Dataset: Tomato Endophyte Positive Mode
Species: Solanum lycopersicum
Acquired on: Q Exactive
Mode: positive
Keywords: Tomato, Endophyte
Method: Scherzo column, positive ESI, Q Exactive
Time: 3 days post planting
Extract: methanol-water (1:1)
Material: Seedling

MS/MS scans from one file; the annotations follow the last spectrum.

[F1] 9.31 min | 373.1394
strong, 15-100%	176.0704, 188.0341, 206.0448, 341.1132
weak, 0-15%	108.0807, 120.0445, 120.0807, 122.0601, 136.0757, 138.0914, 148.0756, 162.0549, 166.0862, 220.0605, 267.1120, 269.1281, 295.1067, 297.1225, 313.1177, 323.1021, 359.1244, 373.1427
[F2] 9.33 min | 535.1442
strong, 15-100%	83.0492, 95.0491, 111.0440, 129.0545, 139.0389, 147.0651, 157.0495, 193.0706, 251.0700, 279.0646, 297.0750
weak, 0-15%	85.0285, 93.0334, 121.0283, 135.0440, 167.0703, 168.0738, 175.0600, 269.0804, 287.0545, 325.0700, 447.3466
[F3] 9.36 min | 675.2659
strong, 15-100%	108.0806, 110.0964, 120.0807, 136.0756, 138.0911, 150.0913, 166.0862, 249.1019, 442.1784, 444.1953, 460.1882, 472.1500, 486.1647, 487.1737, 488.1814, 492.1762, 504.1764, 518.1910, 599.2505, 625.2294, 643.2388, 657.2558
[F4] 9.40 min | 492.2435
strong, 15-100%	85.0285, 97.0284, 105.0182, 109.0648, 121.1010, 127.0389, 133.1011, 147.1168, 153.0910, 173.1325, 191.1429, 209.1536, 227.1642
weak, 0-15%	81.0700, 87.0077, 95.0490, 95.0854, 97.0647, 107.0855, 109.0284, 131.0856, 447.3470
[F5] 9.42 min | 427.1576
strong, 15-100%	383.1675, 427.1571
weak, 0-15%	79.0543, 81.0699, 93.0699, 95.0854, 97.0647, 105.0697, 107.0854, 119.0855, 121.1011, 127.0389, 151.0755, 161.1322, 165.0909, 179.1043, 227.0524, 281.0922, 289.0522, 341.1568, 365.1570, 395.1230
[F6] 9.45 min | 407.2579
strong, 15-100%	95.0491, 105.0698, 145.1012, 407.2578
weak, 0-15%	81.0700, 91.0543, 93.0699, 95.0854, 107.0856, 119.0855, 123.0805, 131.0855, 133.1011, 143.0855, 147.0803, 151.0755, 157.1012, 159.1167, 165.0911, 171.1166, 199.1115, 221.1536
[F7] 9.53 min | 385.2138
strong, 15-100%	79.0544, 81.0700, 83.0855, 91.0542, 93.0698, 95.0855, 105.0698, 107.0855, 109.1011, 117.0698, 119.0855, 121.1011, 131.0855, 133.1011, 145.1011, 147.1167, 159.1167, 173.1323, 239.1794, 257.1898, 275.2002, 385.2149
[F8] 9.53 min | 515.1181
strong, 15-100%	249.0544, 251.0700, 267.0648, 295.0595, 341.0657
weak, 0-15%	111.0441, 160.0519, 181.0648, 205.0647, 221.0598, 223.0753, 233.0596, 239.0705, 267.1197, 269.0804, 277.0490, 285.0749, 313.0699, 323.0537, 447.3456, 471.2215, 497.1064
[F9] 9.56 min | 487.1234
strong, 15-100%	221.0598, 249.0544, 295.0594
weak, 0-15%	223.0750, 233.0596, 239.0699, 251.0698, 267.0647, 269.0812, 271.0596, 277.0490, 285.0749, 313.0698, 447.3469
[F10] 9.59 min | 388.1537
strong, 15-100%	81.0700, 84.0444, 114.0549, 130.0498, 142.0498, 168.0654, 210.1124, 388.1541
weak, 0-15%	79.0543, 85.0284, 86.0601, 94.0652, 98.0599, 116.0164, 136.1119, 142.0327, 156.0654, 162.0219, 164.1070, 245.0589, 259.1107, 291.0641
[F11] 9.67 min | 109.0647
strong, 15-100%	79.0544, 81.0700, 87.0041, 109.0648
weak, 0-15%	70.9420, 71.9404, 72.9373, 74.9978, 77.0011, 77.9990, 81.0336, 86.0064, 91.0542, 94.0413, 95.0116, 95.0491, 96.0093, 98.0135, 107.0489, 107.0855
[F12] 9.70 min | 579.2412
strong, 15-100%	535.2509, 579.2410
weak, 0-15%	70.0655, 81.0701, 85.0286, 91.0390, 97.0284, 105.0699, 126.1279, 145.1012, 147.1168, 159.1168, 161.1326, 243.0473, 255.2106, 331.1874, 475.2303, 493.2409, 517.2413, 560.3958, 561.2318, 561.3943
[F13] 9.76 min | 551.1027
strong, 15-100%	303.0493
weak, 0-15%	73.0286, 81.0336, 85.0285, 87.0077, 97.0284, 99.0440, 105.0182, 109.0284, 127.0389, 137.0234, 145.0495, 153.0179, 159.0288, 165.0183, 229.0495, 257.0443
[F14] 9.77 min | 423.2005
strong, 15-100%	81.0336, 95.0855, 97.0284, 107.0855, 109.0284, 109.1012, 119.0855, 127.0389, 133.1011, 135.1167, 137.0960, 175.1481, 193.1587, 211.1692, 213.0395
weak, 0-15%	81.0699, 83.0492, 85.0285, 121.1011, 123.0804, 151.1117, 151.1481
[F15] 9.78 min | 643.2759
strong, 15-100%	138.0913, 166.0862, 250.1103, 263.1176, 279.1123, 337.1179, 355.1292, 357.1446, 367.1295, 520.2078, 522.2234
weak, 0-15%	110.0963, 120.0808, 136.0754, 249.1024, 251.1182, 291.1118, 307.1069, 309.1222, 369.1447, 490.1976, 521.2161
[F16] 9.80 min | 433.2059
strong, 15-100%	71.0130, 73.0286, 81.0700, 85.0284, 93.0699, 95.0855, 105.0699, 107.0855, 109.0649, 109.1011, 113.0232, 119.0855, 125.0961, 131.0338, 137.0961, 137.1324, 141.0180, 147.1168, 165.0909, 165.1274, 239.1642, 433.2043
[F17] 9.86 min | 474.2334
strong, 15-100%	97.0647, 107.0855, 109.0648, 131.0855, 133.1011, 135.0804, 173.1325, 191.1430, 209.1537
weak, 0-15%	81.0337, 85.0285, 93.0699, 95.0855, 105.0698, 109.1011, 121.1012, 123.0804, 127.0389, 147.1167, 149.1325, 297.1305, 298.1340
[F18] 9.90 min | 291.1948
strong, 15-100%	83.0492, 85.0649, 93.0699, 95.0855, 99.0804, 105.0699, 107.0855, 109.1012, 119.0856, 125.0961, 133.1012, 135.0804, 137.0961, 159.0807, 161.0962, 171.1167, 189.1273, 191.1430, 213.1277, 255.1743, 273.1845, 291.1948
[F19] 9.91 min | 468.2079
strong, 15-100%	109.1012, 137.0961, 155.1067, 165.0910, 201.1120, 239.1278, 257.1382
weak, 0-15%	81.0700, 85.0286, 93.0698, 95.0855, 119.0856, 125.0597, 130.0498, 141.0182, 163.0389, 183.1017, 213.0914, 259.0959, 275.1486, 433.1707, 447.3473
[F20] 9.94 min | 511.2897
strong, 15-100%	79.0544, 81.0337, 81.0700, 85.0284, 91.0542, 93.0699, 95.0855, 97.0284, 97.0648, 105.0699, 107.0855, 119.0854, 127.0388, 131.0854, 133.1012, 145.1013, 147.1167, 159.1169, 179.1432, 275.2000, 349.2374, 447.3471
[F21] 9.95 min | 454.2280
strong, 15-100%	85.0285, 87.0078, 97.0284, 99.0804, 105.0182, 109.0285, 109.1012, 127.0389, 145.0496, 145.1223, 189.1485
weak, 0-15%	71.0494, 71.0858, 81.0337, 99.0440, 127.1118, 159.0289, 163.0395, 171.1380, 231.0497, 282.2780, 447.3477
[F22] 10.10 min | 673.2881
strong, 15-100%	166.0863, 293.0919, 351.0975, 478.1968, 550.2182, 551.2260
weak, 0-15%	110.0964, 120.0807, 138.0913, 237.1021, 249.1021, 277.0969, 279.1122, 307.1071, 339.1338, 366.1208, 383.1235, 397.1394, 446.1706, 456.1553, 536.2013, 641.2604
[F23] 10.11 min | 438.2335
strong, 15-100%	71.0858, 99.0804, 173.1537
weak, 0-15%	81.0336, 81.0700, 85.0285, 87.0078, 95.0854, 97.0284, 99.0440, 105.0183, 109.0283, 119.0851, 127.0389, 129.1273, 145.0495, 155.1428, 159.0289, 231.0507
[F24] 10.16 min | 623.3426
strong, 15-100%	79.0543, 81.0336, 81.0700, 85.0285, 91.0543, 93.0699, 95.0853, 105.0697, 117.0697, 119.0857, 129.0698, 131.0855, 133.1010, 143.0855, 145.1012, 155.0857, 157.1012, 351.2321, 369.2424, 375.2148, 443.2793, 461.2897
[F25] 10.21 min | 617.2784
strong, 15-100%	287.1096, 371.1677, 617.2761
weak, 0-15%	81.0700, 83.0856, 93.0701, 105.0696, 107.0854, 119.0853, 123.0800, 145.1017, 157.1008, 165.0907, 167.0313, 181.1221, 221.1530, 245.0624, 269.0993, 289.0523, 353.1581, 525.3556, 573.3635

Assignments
F1 (373.1394): C19H21N2O6+; most likely C19H20N2O6 as [M+H]+. No structure assigned.
Peak formulas, by exact mass: m/z 108.0807 C7H10N+; m/z 120.0445 C7H6NO+; m/z 120.0807 C8H10N+; m/z 136.0757 C8H10NO+; m/z 148.0756 C9H10NO+; m/z 162.0549 C9H8NO2+; m/z 166.0862 C9H12NO2+; m/z 176.0704 C10H10NO2+ (loss of C9H11NO4); m/z 188.0341 C10H6NO3+ (loss of C9H15NO3); m/z 206.0448 C10H8NO4+ (loss of C9H13NO2); m/z 220.0605 C11H10NO4+ (loss of C8H11NO2); m/z 295.1067 C17H15N2O3+ (loss of C2H6O3); m/z 297.1225 C17H17N2O3+ (loss of C2H4O3); m/z 313.1177 C17H17N2O4+ (loss of C2H4O2); m/z 323.1021 C18H15N2O4+ (loss of CH6O2); m/z 341.1132 C18H17N2O5+ (loss of CH4O); m/z 373.1427 C19H21N2O6+ precursor
F2 (535.1442): C25H27O13+; most likely C25H26O13 as [M+H]+. No structure assigned.
Peak formulas, by exact mass: m/z 83.0492 C5H7O+; m/z 85.0285 C4H5O2+; m/z 93.0334 C6H5O+; m/z 95.0491 C6H7O+; m/z 111.0440 C6H7O2+; m/z 121.0283 C7H5O2+; m/z 129.0545 C6H9O3+; m/z 135.0440 C8H7O2+; m/z 139.0389 C7H7O3+; m/z 147.0651 C6H11O4+; m/z 157.0495 C7H9O4+; m/z 167.0703 C9H11O3+; m/z 175.0600 C7H11O5+; m/z 193.0706 C7H13O6+; m/z 251.0700 C16H11O3+; m/z 269.0804 C16H13O4+; m/z 279.0646 C17H11O4+; m/z 287.0545 C15H11O6+; m/z 297.0750 C17H13O5+; m/z 325.0700 C18H13O6+
F3 (675.2659): C35H39N4O10+; most likely C35H38N4O10 as [M+H]+. No structure assigned.
Peak formulas, by exact mass: m/z 108.0806 C7H10N+; m/z 110.0964 C7H12N+; m/z 120.0807 C8H10N+; m/z 136.0756 C8H10NO+; m/z 138.0911 C8H12NO+; m/z 150.0913 C9H12NO+; m/z 166.0862 C9H12NO2+; m/z 249.1019 C16H13N2O+; m/z 442.1784 C28H26O5+•; m/z 444.1953 C31H26NO2+; m/z 472.1500 C26H22N3O6+; m/z 486.1647 C27H24N3O6+ (loss of C8H15NO4); m/z 488.1814 C27H26N3O6+ (loss of C8H13NO4); m/z 492.1762 C26H26N3O7+ (loss of C9H13NO3); m/z 504.1764 C27H26N3O7+ (loss of C8H13NO3); m/z 518.1910 C28H28N3O7+ (loss of C7H11NO3); m/z 599.2505 C33H35N4O7+ (loss of C2H4O3); m/z 625.2294 C34H33N4O8+ (loss of CH6O2); m/z 643.2388 C34H35N4O9+ (loss of CH4O); m/z 657.2558 C35H37N4O9+ (loss of H2O)
F4 (492.2435): C22H38NO11+; most likely C22H34O11 as [M+NH4]+. No structure assigned.
Peak formulas, by exact mass: m/z 81.0700 C6H9+; m/z 85.0285 C4H5O2+; m/z 87.0077 C3H3O3+; m/z 95.0490 C6H7O+; m/z 95.0854 C7H11+; m/z 97.0284 C5H5O2+; m/z 97.0647 C6H9O+; m/z 105.0182 C3H5O4+; m/z 107.0855 C8H11+; m/z 109.0284 C6H5O2+; m/z 109.0648 C7H9O+; m/z 121.1010 C9H13+; m/z 127.0389 C6H7O3+; m/z 131.0856 C10H11+; m/z 133.1011 C10H13+; m/z 147.1168 C11H15+; m/z 153.0910 C9H13O2+; m/z 173.1325 C13H17+; m/z 191.1429 C13H19O+; m/z 209.1536 C13H21O2+; m/z 227.1642 C13H23O3+
F5 (427.1576): C18H28NaO10+; most likely C18H28O10 as [M+Na]+. No structure assigned.
Peak formulas, by exact mass: m/z 81.0699 C6H9+; m/z 93.0699 C7H9+; m/z 95.0854 C7H11+; m/z 107.0854 C8H11+; m/z 121.1011 C9H13+; m/z 151.0755 C9H11O2+; m/z 161.1322 C12H17+; m/z 165.0909 C10H13O2+; m/z 179.1043 C9H16NaO2+; m/z 341.1568 C15H26NaO7+ (loss of C3H2O3); m/z 365.1570 C17H26NaO7+ (loss of CH2O3); m/z 383.1675 C17H28NaO8+ (loss of CO2); m/z 427.1571 C18H28NaO10+ precursor
F6 (407.2579): Tentative composition C27H35O3+.
Peak formulas, by exact mass: m/z 81.0700 C6H9+; m/z 91.0543 C7H7+; m/z 93.0699 C7H9+; m/z 95.0491 C6H7O+; m/z 95.0854 C7H11+; m/z 105.0698 C8H9+; m/z 107.0856 C8H11+; m/z 119.0855 C9H11+; m/z 123.0805 C8H11O+; m/z 131.0855 C10H11+; m/z 133.1011 C10H13+; m/z 143.0855 C11H11+; m/z 145.1012 C11H13+; m/z 147.0803 C10H11O+; m/z 151.0755 C9H11O2+; m/z 157.1012 C12H13+; m/z 159.1167 C12H15+; m/z 165.0911 C10H13O2+; m/z 171.1166 C13H15+; m/z 199.1115 C14H15O+; m/z 221.1536 C14H21O2+ (loss of C13H14O); m/z 407.2578 C27H35O3+ precursor
F7 (385.2138): Formula C22H34O3 ([M+K]+), rings plus double bonds: 6. No structure assigned.
Peak formulas, by exact mass: m/z 79.0544 C6H7+; m/z 81.0700 C6H9+; m/z 83.0855 C6H11+; m/z 91.0542 C7H7+; m/z 93.0698 C7H9+; m/z 95.0855 C7H11+; m/z 105.0698 C8H9+; m/z 107.0855 C8H11+; m/z 109.1011 C8H13+; m/z 117.0698 C9H9+; m/z 119.0855 C9H11+; m/z 121.1011 C9H13+; m/z 131.0855 C10H11+; m/z 133.1011 C10H13+; m/z 145.1011 C11H13+; m/z 147.1167 C11H15+; m/z 159.1167 C12H15+; m/z 173.1323 C13H17+; m/z 239.1794 C18H23+ (loss of C4H11KO3); m/z 257.1898 C18H25O+ (loss of C4H9KO2); m/z 275.2002 C18H27O2+ (loss of C4H7KO); m/z 385.2149 C22H34KO3+ precursor
F8 (515.1181): The ion is C25H23O12+.
Peak formulas, by exact mass: m/z 221.0598 C15H9O2+; m/z 223.0753 C15H11O2+; m/z 233.0596 C16H9O2+; m/z 249.0544 C16H9O3+; m/z 251.0700 C16H11O3+; m/z 267.0648 C16H11O4+; m/z 269.0804 C16H13O4+; m/z 277.0490 C17H9O4+; m/z 295.0595 C17H11O5+; m/z 313.0699 C17H13O6+; m/z 341.0657 C18H13O7+ (loss of C7H10O5)
F9 (487.1234): The ion is C24H23O11+.
Peak formulas, by exact mass: m/z 221.0598 C15H9O2+; m/z 249.0544 C16H9O3+; m/z 267.0647 C16H11O4+; m/z 277.0490 C17H9O4+; m/z 285.0749 C16H13O5+; m/z 295.0594 C17H11O5+ (loss of C7H12O6)
F10 (388.1537): C16H26N3O6S+; most likely C16H25N3O6S as [M+H]+. No structure assigned.
Peak formulas, by exact mass: m/z 79.0543 C6H7+; m/z 81.0700 C6H9+; m/z 84.0444 C4H6NO+; m/z 85.0284 C4H5O2+; m/z 86.0601 C4H8NO+; m/z 94.0652 C6H8N+; m/z 98.0599 C5H8NO+; m/z 114.0549 C5H8NO2+; m/z 116.0164 C4H6NOS+; m/z 130.0498 C5H8NO3+; m/z 136.1119 C9H14N+; m/z 142.0327 C6H8NOS+; m/z 142.0498 C6H8NO3+; m/z 156.0654 C7H10NO3+; m/z 162.0219 C5H8NO3S+; m/z 164.1070 C10H14NO+; m/z 168.0654 C8H10NO3+; m/z 210.1124 C11H16NO3+ (loss of C5H10N2O3S); m/z 245.0589 C9H13N2O4S+ (loss of C7H13NO2); m/z 259.1107 C11H19N2O3S+ (loss of C5H7NO3); m/z 291.0641 C10H15N2O6S+ (loss of C6H11N); m/z 388.1541 C16H26N3O6S+ precursor
F11 (109.0647): The ion is C7H9O+.
Peak formulas, by exact mass: m/z 79.0544 C6H7+ (loss of CH2O); m/z 81.0336 C5H5O+ (loss of C2H4); m/z 81.0700 C6H9+ (loss of CO); m/z 91.0542 C7H7+ (loss of H2O); m/z 109.0648 C7H9O+ precursor
F12 (579.2412): C27H40NaO12+; most likely C27H40O12 as [M+Na]+. No structure assigned.
Peak formulas, by exact mass: m/z 81.0701 C6H9+; m/z 85.0286 C4H5O2+; m/z 91.0390 C3H7O3+; m/z 97.0284 C5H5O2+; m/z 105.0699 C8H9+; m/z 145.1012 C11H13+; m/z 147.1168 C11H15+; m/z 159.1168 C12H15+; m/z 161.1326 C12H17+; m/z 243.0473 C8H12NaO7+; m/z 255.2106 C19H27+; m/z 331.1874 C18H28NaO4+; m/z 475.2303 C24H36NaO8+ (loss of C3H4O4); m/z 493.2409 C24H38NaO9+ (loss of C3H2O3); m/z 517.2413 C26H38NaO9+ (loss of CH2O3); m/z 535.2509 C26H40NaO10+ (loss of CO2); m/z 561.2318 C27H38NaO11+ (loss of H2O); m/z 579.2410 C27H40NaO12+ precursor
F13 (551.1027): C24H22O15, seen as [M+H]+. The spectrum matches Quercetin 3-O-malonylglucoside, O=C(O)CC(=O)OCC1OC(Oc2c(-c3ccc(O)c(O)c3)oc3cc(O)cc(O)c3c2=O)C(O)C(O)C1O (MSI level 2). A positional isomer or stereoisomer could give the same spectrum.
Peak formulas, by exact mass: m/z 73.0286 C3H5O2+; m/z 81.0336 C5H5O+; m/z 85.0285 C4H5O2+; m/z 87.0077 C3H3O3+; m/z 97.0284 C5H5O2+; m/z 99.0440 C5H7O2+; m/z 105.0182 C3H5O4+; m/z 109.0284 C6H5O2+; m/z 127.0389 C6H7O3+; m/z 145.0495 C6H9O4+; m/z 159.0288 C6H7O5+; m/z 303.0493 C15H11O7+
F14 (423.2005): The ion is C22H31O8+.
Peak formulas, by exact mass: m/z 81.0336 C5H5O+; m/z 81.0699 C6H9+; m/z 83.0492 C5H7O+; m/z 85.0285 C4H5O2+; m/z 95.0855 C7H11+; m/z 97.0284 C5H5O2+; m/z 107.0855 C8H11+; m/z 109.0284 C6H5O2+; m/z 109.1012 C8H13+; m/z 119.0855 C9H11+; m/z 121.1011 C9H13+; m/z 123.0804 C8H11O+; m/z 127.0389 C6H7O3+; m/z 133.1011 C10H13+; m/z 135.1167 C10H15+; m/z 137.0960 C9H13O+; m/z 151.1117 C10H15O+; m/z 151.1481 C11H19+; m/z 175.1481 C13H19+; m/z 193.1587 C13H21O+; m/z 211.1692 C13H23O2+; m/z 213.0395 C9H9O6+
F15 (643.2759): C35H39N4O8+; most likely C35H38N4O8 as [M+H]+. No structure assigned.
Peak formulas, by exact mass: m/z 110.0963 C7H12N+; m/z 120.0808 C8H10N+; m/z 136.0754 C8H10NO+; m/z 138.0913 C8H12NO+; m/z 166.0862 C9H12NO2+; m/z 249.1024 C16H13N2O+; m/z 250.1103 C16H14N2O+•; m/z 251.1182 C16H15N2O+; m/z 263.1176 C17H15N2O+; m/z 279.1123 C17H15N2O2+; m/z 291.1118 C18H15N2O2+; m/z 307.1069 C18H15N2O3+; m/z 309.1222 C18H17N2O3+; m/z 337.1179 C19H17N2O4+; m/z 355.1292 C19H19N2O5+; m/z 357.1446 C19H21N2O5+; m/z 367.1295 C20H19N2O5+; m/z 369.1447 C20H21N2O5+; m/z 490.1976 C27H28N3O6+ (loss of C8H11NO2); m/z 520.2078 C28H30N3O7+ (loss of C7H9NO); m/z 522.2234 C28H32N3O7+ (loss of C7H7NO)
F16 (433.2059): The ion is C20H33O10+.
Peak formulas, by exact mass: m/z 71.0130 C3H3O2+; m/z 73.0286 C3H5O2+; m/z 81.0700 C6H9+; m/z 85.0284 C4H5O2+; m/z 93.0699 C7H9+; m/z 95.0855 C7H11+; m/z 105.0699 C8H9+; m/z 107.0855 C8H11+; m/z 109.0649 C7H9O+; m/z 109.1011 C8H13+; m/z 113.0232 C5H5O3+; m/z 119.0855 C9H11+; m/z 125.0961 C8H13O+; m/z 131.0338 C5H7O4+; m/z 137.0961 C9H13O+; m/z 137.1324 C10H17+; m/z 141.0180 C6H5O4+; m/z 147.1168 C11H15+; m/z 165.0909 C10H13O2+; m/z 165.1274 C11H17O+; m/z 239.1642 C14H23O3+ (loss of C6H10O7); m/z 433.2043 C20H33O10+ precursor
F17 (474.2334): C22H36NO10+; most likely C22H32O10 as [M+NH4]+. No structure assigned.
Peak formulas, by exact mass: m/z 81.0337 C5H5O+; m/z 85.0285 C4H5O2+; m/z 93.0699 C7H9+; m/z 95.0855 C7H11+; m/z 97.0647 C6H9O+; m/z 105.0698 C8H9+; m/z 107.0855 C8H11+; m/z 109.0648 C7H9O+; m/z 109.1011 C8H13+; m/z 121.1012 C9H13+; m/z 123.0804 C8H11O+; m/z 127.0389 C6H7O3+; m/z 131.0855 C10H11+; m/z 133.1011 C10H13+; m/z 135.0804 C9H11O+; m/z 147.1167 C11H15+; m/z 149.1325 C11H17+; m/z 173.1325 C13H17+; m/z 191.1430 C13H19O+; m/z 209.1537 C13H21O2+
F18 (291.1948): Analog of Medrysone (CC(=O)C1CCC2C3CC(C)C4=CC(=O)CCC4(C)C3C(O)CC12C); mass difference -54.0470, -C4H6. 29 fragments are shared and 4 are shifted. Formula C18H26O3, [M+H]+. The scaffold is a hypothesis.
Peak formulas, by exact mass: m/z 83.0492 C5H7O+; m/z 85.0649 C5H9O+; m/z 93.0699 C7H9+ (loss of C11H18O3); m/z 95.0855 C7H11+ (loss of C11H16O3); m/z 105.0699 C8H9+ (loss of C10H18O3); m/z 107.0855 C8H11+ (loss of C10H16O3); m/z 109.1012 C8H13+ (loss of C10H14O3); m/z 119.0856 C9H11+ (loss of C9H16O3); m/z 133.1012 C10H13+ (loss of C8H14O3); m/z 135.0804 C9H11O+ (loss of C9H16O2); m/z 137.0961 C9H13O+ (loss of C9H14O2); m/z 161.0962 C11H13O+ (loss of C7H14O2); m/z 171.1167 C13H15+ (loss of C5H12O3); m/z 189.1273 C13H17O+ (loss of C5H10O2); m/z 255.1743 C18H23O+ (loss of 2 H2O); m/z 273.1845 C18H25O2+ (loss of H2O); m/z 291.1948 C18H27O3+ precursor
F19 (468.2079): C19H34NO12+; most likely C19H30O12 as [M+NH4]+. No structure assigned.
Peak formulas, by exact mass: m/z 81.0700 C6H9+; m/z 95.0855 C7H11+; m/z 109.1012 C8H13+; m/z 125.0597 C7H9O2+; m/z 137.0961 C9H13O+; m/z 141.0182 C6H5O4+; m/z 155.1067 C9H15O2+; m/z 165.0910 C10H13O2+; m/z 183.1017 C10H15O3+; m/z 201.1120 C10H17O4+; m/z 239.1278 C13H19O4+; m/z 257.1382 C13H21O5+
F20 (511.2897): The ion is C27H43O9+.
Peak formulas, by exact mass: m/z 79.0544 C6H7+; m/z 81.0337 C5H5O+; m/z 81.0700 C6H9+; m/z 85.0284 C4H5O2+; m/z 91.0542 C7H7+; m/z 93.0699 C7H9+; m/z 95.0855 C7H11+; m/z 97.0284 C5H5O2+; m/z 97.0648 C6H9O+; m/z 105.0699 C8H9+; m/z 107.0855 C8H11+; m/z 119.0854 C9H11+; m/z 127.0388 C6H7O3+; m/z 131.0854 C10H11+; m/z 133.1012 C10H13+; m/z 145.1013 C11H13+; m/z 147.1167 C11H15+; m/z 159.1169 C12H15+; m/z 179.1432 C12H19O+; m/z 275.2000 C18H27O2+; m/z 349.2374 C21H33O4+ (loss of C6H10O5)
F21 (454.2280): C19H36NO11+; most likely C19H32O11 as [M+NH4]+. No structure assigned.
Peak formulas, by exact mass: m/z 71.0494 C4H7O+; m/z 71.0858 C5H11+; m/z 81.0337 C5H5O+; m/z 85.0285 C4H5O2+; m/z 87.0078 C3H3O3+; m/z 97.0284 C5H5O2+; m/z 99.0440 C5H7O2+; m/z 99.0804 C6H11O+; m/z 105.0182 C3H5O4+; m/z 109.0285 C6H5O2+; m/z 109.1012 C8H13+; m/z 127.0389 C6H7O3+; m/z 127.1118 C8H15O+; m/z 145.0496 C6H9O4+; m/z 145.1223 C8H17O2+; m/z 159.0289 C6H7O5+; m/z 163.0395 C9H7O3+; m/z 171.1380 C10H19O2+; m/z 189.1485 C10H21O3+; m/z 231.0497 C9H11O7+
F22 (673.2881): C36H41N4O9+; most likely C36H40N4O9 as [M+H]+. No structure assigned.
Peak formulas, by exact mass: m/z 110.0964 C7H12N+; m/z 120.0807 C8H10N+; m/z 138.0913 C8H12NO+; m/z 166.0863 C9H12NO2+; m/z 237.1021 C15H13N2O+; m/z 249.1021 C16H13N2O+; m/z 277.0969 C17H13N2O2+; m/z 279.1122 C17H15N2O2+; m/z 293.0919 C17H13N2O3+; m/z 307.1071 C18H15N2O3+; m/z 339.1338 C19H19N2O4+; m/z 351.0975 C19H15N2O5+; m/z 383.1235 C20H19N2O6+; m/z 397.1394 C21H21N2O6+; m/z 446.1706 C25H24N3O5+; m/z 456.1553 C26H22N3O5+; m/z 478.1968 C26H28N3O6+ (loss of C10H13NO3); m/z 536.2013 C28H30N3O8+ (loss of C8H11NO); m/z 550.2182 C29H32N3O8+ (loss of C7H9NO); m/z 641.2604 C35H37N4O8+ (loss of CH4O)
F23 (438.2335): C19H36NO10+; most likely C19H32O10 as [M+NH4]+. No structure assigned.
Peak formulas, by exact mass: m/z 71.0858 C5H11+; m/z 81.0336 C5H5O+; m/z 85.0285 C4H5O2+; m/z 87.0078 C3H3O3+; m/z 97.0284 C5H5O2+; m/z 99.0804 C6H11O+; m/z 105.0183 C3H5O4+; m/z 109.0283 C6H5O2+; m/z 127.0389 C6H7O3+; m/z 129.1273 C8H17O+; m/z 173.1537 C10H21O2+
F24 (623.3426): The ion is C33H51O11+.
Peak formulas, by exact mass: m/z 79.0543 C6H7+; m/z 81.0336 C5H5O+; m/z 81.0700 C6H9+; m/z 85.0285 C4H5O2+; m/z 91.0543 C7H7+; m/z 93.0699 C7H9+; m/z 95.0853 C7H11+; m/z 105.0697 C8H9+; m/z 117.0697 C9H9+; m/z 119.0857 C9H11+; m/z 129.0698 C10H9+; m/z 131.0855 C10H11+; m/z 133.1010 C10H13+; m/z 143.0855 C11H11+; m/z 145.1012 C11H13+; m/z 155.0857 C12H11+; m/z 157.1012 C12H13+; m/z 351.2321 C24H31O2+; m/z 369.2424 C24H33O3+; m/z 443.2793 C27H39O5+ (loss of C6H12O6); m/z 461.2897 C27H41O6+ (loss of C6H10O5)
F25 (617.2784): C27H46NaO14+; most likely C27H46O14 as [M+Na]+. No structure assigned.
Peak formulas, by exact mass: m/z 81.0700 C6H9+; m/z 83.0856 C6H11+; m/z 93.0701 C7H9+; m/z 105.0696 C8H9+; m/z 107.0854 C8H11+; m/z 119.0853 C9H11+; m/z 123.0800 C8H11O+; m/z 145.1017 C11H13+; m/z 157.1008 C12H13+; m/z 165.0907 C10H13O2+; m/z 167.0313 C6H8NaO4+; m/z 181.1221 C11H17O2+; m/z 221.1530 C14H21O2+; m/z 245.0624 C8H14NaO7+; m/z 269.0993 C11H18NaO6+; m/z 287.1096 C11H20NaO7+; m/z 289.0523 C9H14NaO9+; m/z 371.1677 C16H28NaO8+; m/z 617.2761 C27H46NaO14+ precursor
